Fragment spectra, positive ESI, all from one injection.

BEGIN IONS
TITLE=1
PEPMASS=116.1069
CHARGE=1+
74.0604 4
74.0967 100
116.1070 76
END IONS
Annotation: Composition C6H14NO+; not identified further. Class: Carboxylic acids and derivatives. RT = 11.6 min.
Peaks:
- 116.1070 = C6H14NO+ (precursor)
- 74.0967 = C4H12N+ (loss of C2H2O)
- 74.0604 = C3H8NO+ (loss of C3H6)

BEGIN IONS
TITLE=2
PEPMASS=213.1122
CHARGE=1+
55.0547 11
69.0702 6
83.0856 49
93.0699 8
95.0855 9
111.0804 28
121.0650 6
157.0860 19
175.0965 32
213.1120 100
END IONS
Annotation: Composition C11H17O4+; not identified further. RT = 8.3 min.
Chance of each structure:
- 0.26 8-oxo-8-prop-2-ynoxyoctanoic acid, C#CCOC(=O)CCCCCCC(=O)O as [M+H]+
- 0.12 8-(oxiran-2-ylmethoxy)-8-oxooctanoic acid, O=C(O)CCCCCCC(=O)OCC1CO1 as [M+H-H2O]+
- 0.62 none of these
Peaks:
- 213.1120 = C11H17O4+ (precursor)
- 175.0965 = C8H15O4+ (loss of C3H2)
- 157.0860 = C8H13O3+ (loss of C3H4O)
- 121.0650 = C8H9O+ (loss of C3H8O3)
- 111.0804 = C7H11O+
- 95.0855 = C7H11+
- 93.0699 = C7H9+
- 83.0856 = C6H11+
- 69.0702 = C5H9+
- 55.0547 = C4H7+

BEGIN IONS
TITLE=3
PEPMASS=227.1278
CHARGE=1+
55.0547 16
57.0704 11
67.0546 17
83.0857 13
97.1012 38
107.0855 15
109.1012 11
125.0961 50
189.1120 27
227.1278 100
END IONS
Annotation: Composition C12H19O4+; not identified further. Possibly formed in the source. RT = 8.4 min.
Peaks:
- 227.1278 = C12H19O4+ (precursor)
- 189.1120 = C9H17O4+ (loss of C3H2)
- 125.0961 = C8H13O+
- 109.1012 = C8H13+
- 107.0855 = C8H11+
- 97.1012 = C7H13+
- 83.0857 = C6H11+
- 67.0546 = C5H7+
- 57.0704 = C4H9+
- 55.0547 = C4H7+

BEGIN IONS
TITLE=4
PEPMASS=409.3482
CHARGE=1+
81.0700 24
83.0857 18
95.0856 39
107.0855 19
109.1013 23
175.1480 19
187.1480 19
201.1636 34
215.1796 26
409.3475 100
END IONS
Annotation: Composition C29H45O+; not identified further. RT = 8.4 min.
Peaks:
- 409.3475 = C29H45O+ (precursor)
- 215.1796 = C16H23+
- 201.1636 = C15H21+
- 187.1480 = C14H19+
- 175.1480 = C13H19+
- 109.1013 = C8H13+
- 107.0855 = C8H11+
- 95.0856 = C7H11+
- 83.0857 = C6H11+
- 81.0700 = C6H9+

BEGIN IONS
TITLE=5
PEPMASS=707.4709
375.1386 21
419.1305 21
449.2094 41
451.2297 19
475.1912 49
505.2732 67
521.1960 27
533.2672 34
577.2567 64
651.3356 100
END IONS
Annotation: Unassigned. RT = 9.0 min

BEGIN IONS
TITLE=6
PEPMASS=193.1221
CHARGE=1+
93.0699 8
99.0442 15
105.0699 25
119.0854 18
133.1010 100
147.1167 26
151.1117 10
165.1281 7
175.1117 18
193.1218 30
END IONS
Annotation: Composition C12H17O2+; not identified further. RT = 9.5 min.
Peaks:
- 193.1218 = C12H17O2+ (precursor)
- 175.1117 = C12H15O+ (loss of H2O)
- 165.1281 = C11H17O+ (loss of CO)
- 151.1117 = C10H15O+ (loss of C2H2O)
- 147.1167 = C11H15+ (loss of CH2O2)
- 133.1010 = C10H13+ (loss of C2H4O2)
- 119.0854 = C9H11+ (loss of C3H6O2)
- 105.0699 = C8H9+ (loss of C4H8O2)
- 99.0442 = C5H7O2+ (loss of C7H10)
- 93.0699 = C7H9+

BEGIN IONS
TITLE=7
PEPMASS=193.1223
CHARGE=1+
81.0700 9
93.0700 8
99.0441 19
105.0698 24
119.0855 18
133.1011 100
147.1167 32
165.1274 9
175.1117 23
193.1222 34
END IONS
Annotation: Composition C12H17O2+; not identified further. RT = 9.1 min.
Peaks:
- 193.1222 = C12H17O2+ (precursor)
- 175.1117 = C12H15O+ (loss of H2O)
- 165.1274 = C11H17O+ (loss of CO)
- 147.1167 = C11H15+ (loss of CH2O2)
- 133.1011 = C10H13+ (loss of C2H4O2)
- 119.0855 = C9H11+ (loss of C3H6O2)
- 105.0698 = C8H9+ (loss of C4H8O2)
- 99.0441 = C5H7O2+ (loss of C7H10)
- 93.0700 = C7H9+
- 81.0700 = C6H9+

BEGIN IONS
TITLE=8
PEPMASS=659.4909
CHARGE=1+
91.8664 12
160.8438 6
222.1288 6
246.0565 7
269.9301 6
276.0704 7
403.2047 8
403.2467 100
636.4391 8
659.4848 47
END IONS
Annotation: Not annotated. RT = 9.3 min

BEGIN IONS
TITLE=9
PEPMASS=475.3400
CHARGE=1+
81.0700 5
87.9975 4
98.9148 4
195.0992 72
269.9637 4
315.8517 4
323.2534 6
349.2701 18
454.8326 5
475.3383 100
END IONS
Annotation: Not annotated. RT = 8.5 min

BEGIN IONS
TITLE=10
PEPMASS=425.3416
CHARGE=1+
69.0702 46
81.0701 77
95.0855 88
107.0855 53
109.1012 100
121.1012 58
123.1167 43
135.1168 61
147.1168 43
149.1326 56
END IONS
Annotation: Composition C29H45O2+; not identified further. Class: Prenol lipids. RT = 8.6 min.
Peaks:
- 149.1326 = C11H17+
- 147.1168 = C11H15+
- 135.1168 = C10H15+
- 123.1167 = C9H15+
- 109.1012 = C8H13+
- 107.0855 = C8H11+
- 95.0855 = C7H11+
- 81.0701 = C6H9+
- 69.0702 = C5H9+

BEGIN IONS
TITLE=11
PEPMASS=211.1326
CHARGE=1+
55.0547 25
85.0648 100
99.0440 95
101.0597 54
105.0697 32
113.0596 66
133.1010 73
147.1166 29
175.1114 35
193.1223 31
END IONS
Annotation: Composition C12H19O3+; not identified further. RT = 9.5 min.
Peaks:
- 193.1223 = C12H17O2+ (loss of H2O)
- 175.1114 = C12H15O+ (loss of 2 H2O)
- 147.1166 = C11H15+ (loss of CH2O2 + H2O)
- 133.1010 = C10H13+ (loss of C2H6O3)
- 113.0596 = C6H9O2+ (loss of C6H10O)
- 105.0697 = C8H9+
- 101.0597 = C5H9O2+
- 99.0440 = C5H7O2+
- 85.0648 = C5H9O+
- 55.0547 = C4H7+

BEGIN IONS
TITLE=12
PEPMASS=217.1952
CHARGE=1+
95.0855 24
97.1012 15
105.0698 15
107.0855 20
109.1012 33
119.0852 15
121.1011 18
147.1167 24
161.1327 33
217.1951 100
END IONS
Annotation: Composition C16H25+; not identified further. RT = 8.6 min.
Peaks:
- 217.1951 = C16H25+ (precursor)
- 161.1327 = C12H17+ (loss of C4H8)
- 147.1167 = C11H15+ (loss of C5H10)
- 119.0852 = C9H11+ (loss of C7H14)
- 109.1012 = C8H13+
- 107.0855 = C8H11+
- 105.0698 = C8H9+
- 97.1012 = C7H13+
- 95.0855 = C7H11+

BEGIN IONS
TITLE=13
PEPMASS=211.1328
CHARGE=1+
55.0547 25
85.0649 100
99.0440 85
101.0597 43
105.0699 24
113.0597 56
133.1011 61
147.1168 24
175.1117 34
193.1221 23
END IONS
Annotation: Composition C12H19O3+; not identified further. RT = 9.1 min.
Peaks:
- 193.1221 = C12H17O2+ (loss of H2O)
- 175.1117 = C12H15O+ (loss of 2 H2O)
- 147.1168 = C11H15+ (loss of CH2O2 + H2O)
- 133.1011 = C10H13+ (loss of C2H6O3)
- 113.0597 = C6H9O2+ (loss of C6H10O)
- 105.0699 = C8H9+
- 101.0597 = C5H9O2+
- 99.0440 = C5H7O2+
- 85.0649 = C5H9O+
- 55.0547 = C4H7+

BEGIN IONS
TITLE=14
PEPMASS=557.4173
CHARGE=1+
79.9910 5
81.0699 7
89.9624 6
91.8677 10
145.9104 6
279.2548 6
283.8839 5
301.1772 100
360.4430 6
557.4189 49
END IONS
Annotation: Unknown. RT = 9.6 min

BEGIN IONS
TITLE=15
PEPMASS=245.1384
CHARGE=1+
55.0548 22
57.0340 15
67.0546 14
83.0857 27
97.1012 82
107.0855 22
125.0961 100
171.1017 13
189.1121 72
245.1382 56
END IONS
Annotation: Composition C12H21O5+; not identified further. Possibly formed in the source. RT = 8.4 min.
Peaks:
- 245.1382 = C12H21O5+ (precursor)
- 189.1121 = C9H17O4+ (loss of C3H4O)
- 171.1017 = C9H15O3+ (loss of C3H6O2)
- 125.0961 = C8H13O+
- 107.0855 = C8H11+
- 97.1012 = C7H13+
- 83.0857 = C6H11+
- 67.0546 = C5H7+
- 57.0340 = C3H5O+
- 55.0548 = C4H7+

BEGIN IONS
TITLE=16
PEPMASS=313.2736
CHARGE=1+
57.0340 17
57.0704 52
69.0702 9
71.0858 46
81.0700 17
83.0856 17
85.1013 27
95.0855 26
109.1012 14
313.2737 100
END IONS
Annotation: Composition C19H37O3+; not identified further. Class: Glycerolipids. RT = 8.5 min.
Peaks:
- 313.2737 = C19H37O3+ (precursor)
- 109.1012 = C8H13+
- 95.0855 = C7H11+
- 85.1013 = C6H13+
- 83.0856 = C6H11+
- 81.0700 = C6H9+
- 71.0858 = C5H11+
- 69.0702 = C5H9+
- 57.0704 = C4H9+
- 57.0340 = C3H5O+

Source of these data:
Source given for the study: environmental samples
Acquired on: Q Exactive
Preparation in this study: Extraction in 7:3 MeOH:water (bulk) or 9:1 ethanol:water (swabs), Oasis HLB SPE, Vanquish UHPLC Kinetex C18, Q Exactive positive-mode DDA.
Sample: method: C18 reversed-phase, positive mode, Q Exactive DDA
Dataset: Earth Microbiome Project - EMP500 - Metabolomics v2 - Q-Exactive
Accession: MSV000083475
